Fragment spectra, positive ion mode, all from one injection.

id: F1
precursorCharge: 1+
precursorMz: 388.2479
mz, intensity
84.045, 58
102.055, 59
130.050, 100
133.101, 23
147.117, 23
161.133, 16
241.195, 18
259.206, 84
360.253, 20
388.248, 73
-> The ion is C23H34NO4+. Confidence 0.99. RT = 12.1 min.
Annotated peaks: 388.248 C23H34NO4+ (precursor) | 259.206 C18H27O+ | 241.195 C18H25+ | 161.133 C12H17+ | 147.117 C11H15+ | 133.101 C10H13+ | 130.050 C5H8NO3+ | 102.055 C4H8NO2+ | 84.045 C4H6NO+

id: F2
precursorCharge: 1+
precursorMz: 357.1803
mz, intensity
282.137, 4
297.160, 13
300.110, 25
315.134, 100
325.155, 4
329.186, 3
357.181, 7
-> C20H25N2O4+ fits the precursor and fragments; [M+H]+ of C20H24N2O4. Structure not assigned. RT = 12.2 min.
Annotated peaks: 357.181 C20H25N2O4+ (precursor) | 315.134 C17H19N2O4+ | 300.110 C16H16N2O4+• | 297.160 C18H21N2O2+

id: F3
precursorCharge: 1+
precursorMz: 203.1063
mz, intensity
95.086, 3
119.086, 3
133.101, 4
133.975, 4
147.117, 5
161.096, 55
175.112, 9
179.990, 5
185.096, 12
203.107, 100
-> The ion is C13H15O2+. Confidence 1.00. RT = 12.2 min.
Annotated peaks: 203.107 C13H15O2+ (precursor) | 185.096 C13H13O+ | 175.112 C12H15O+ | 161.096 C11H13O+ | 147.117 C11H15+ | 133.101 C10H13+ | 119.086 C9H11+ | 95.086 C7H11+

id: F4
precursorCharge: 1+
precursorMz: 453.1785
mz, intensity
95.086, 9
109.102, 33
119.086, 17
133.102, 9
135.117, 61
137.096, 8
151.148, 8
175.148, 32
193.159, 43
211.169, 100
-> C19H33O10S+; most likely C19H32O10S as [M+H]+. No structure assigned. Confidence 0.99. RT = 12.4 min.
Annotated peaks: 211.169 C13H23O2+ | 193.159 C13H21O+ | 175.148 C13H19+ | 151.148 C11H19+ | 137.096 C9H13O+ | 135.117 C10H15+ | 133.102 C10H13+ | 119.086 C9H11+ | 109.102 C8H13+ | 95.086 C7H11+
Possible structures for C19H32O10S [M+H]+ (probability): CC1=CC(=O)CC(C)(C)C1CCC(C)OC1OC(COS(=O)(=O)O)C(O)C(O)C1O 0.11 | CC1=CC(=O)CC(C)(C)C1CCC(C)OC1OC(CO)C(O)C(OS(=O)(=O)O)C1O (in silico) 0.07 | not listed 0.82

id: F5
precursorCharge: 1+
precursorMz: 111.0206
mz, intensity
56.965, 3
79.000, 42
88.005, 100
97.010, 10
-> No confident match or formula. RT = 12.4 min

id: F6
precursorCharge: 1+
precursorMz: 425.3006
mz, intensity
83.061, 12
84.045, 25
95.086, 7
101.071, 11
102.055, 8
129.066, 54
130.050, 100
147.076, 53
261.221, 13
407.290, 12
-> C23H41N2O5+; most likely C23H40N2O5 as [M+H]+. No structure assigned. Class: Carboxylic acids and derivatives. Confidence 0.90. RT = 12.4 min.
Annotated peaks: 407.290 C23H39N2O4+ | 261.221 C18H29O+ | 147.076 C5H11N2O3+ | 130.050 C5H8NO3+ | 129.066 C5H9N2O2+ | 102.055 C4H8NO2+ | 101.071 C4H9N2O+ | 95.086 C7H11+ | 84.045 C4H6NO+ | 83.061 C4H7N2+

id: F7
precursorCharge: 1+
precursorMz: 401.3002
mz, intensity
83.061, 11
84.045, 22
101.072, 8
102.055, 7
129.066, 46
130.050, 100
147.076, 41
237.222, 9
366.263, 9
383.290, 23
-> C21H41N2O5+; most likely C21H40N2O5 as [M+H]+. No structure assigned. Confidence 0.99. RT = 12.5 min.
Annotated peaks: 383.290 C21H39N2O4+ | 237.222 C16H29O+ | 147.076 C5H11N2O3+ | 130.050 C5H8NO3+ | 129.066 C5H9N2O2+ | 102.055 C4H8NO2+ | 101.072 C4H9N2O+ | 84.045 C4H6NO+ | 83.061 C4H7N2+
Possible structures for C21H40N2O5 [M+H]+ (probability): CCCCCCCCC(O)CCCCCCC(=O)NC(CCC(N)=O)C(=O)O (in silico) 0.09 | 3-hydroxyhexadecanoyl glutamine, CCCCCCCCCCCCCC(O)CC(=O)NC(CCC(N)=O)C(=O)O (in silico) 0.07 | NC(=O)CCC(NC(=O)CCCCCCCCCCCCCCCO)C(=O)O (in silico) 0.05 | not listed 0.79

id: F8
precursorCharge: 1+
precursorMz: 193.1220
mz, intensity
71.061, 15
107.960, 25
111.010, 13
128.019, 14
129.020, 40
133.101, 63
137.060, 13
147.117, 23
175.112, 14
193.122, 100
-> The ion is C12H17O2+. Confidence 1.00. RT = 13.0 min.
Annotated peaks: 193.122 C12H17O2+ (precursor) | 175.112 C12H15O+ | 147.117 C11H15+ | 137.060 C8H9O2+ | 133.101 C10H13+

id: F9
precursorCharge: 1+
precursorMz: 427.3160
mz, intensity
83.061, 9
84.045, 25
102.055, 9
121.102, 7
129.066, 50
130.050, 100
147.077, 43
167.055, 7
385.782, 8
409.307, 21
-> C23H43N2O5+; most likely C23H42N2O5 as [M+H]+. No structure assigned. Confidence 0.92. RT = 13.0 min.
Annotated peaks: 409.307 C23H41N2O4+ | 147.077 C5H11N2O3+ | 130.050 C5H8NO3+ | 129.066 C5H9N2O2+ | 121.102 C9H13+ | 102.055 C4H8NO2+ | 84.045 C4H6NO+ | 83.061 C4H7N2+

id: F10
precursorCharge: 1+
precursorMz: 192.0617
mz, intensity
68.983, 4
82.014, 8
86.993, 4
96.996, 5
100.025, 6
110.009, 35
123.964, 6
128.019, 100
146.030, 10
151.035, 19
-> Not annotated. RT = 13.0 min

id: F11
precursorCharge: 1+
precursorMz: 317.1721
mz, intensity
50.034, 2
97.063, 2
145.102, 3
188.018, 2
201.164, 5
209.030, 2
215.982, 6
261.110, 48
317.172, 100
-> The ion is C17H26NaO4+. Confidence 0.92. RT = 13.4 min.
Annotated peaks: 317.172 C17H26NaO4+ (precursor) | 261.110 C13H18NaO4+ | 201.164 C15H21+ | 145.102 C11H13+ | 97.063 C4H10NaO+

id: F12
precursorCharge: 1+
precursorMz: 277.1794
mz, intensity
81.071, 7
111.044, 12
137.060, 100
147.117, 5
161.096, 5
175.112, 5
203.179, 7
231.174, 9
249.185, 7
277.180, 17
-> The ion is C17H25O3+. Confidence 1.00. RT = 13.4 min.
Annotated peaks: 277.180 C17H25O3+ (precursor) | 249.185 C16H25O2+ | 231.174 C16H23O+ | 203.179 C15H23+ | 175.112 C12H15O+ | 161.096 C11H13O+ | 147.117 C11H15+ | 137.060 C8H9O2+ | 111.044 C6H7O2+ | 81.071 C6H9+

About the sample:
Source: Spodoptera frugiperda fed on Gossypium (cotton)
Mass spectrometer: Q Exactive
Preparation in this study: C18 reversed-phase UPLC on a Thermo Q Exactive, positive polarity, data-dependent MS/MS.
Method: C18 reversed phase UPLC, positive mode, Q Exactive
Material: larval midgut content
Data set: Massive Cotton pos gutcontent faeces
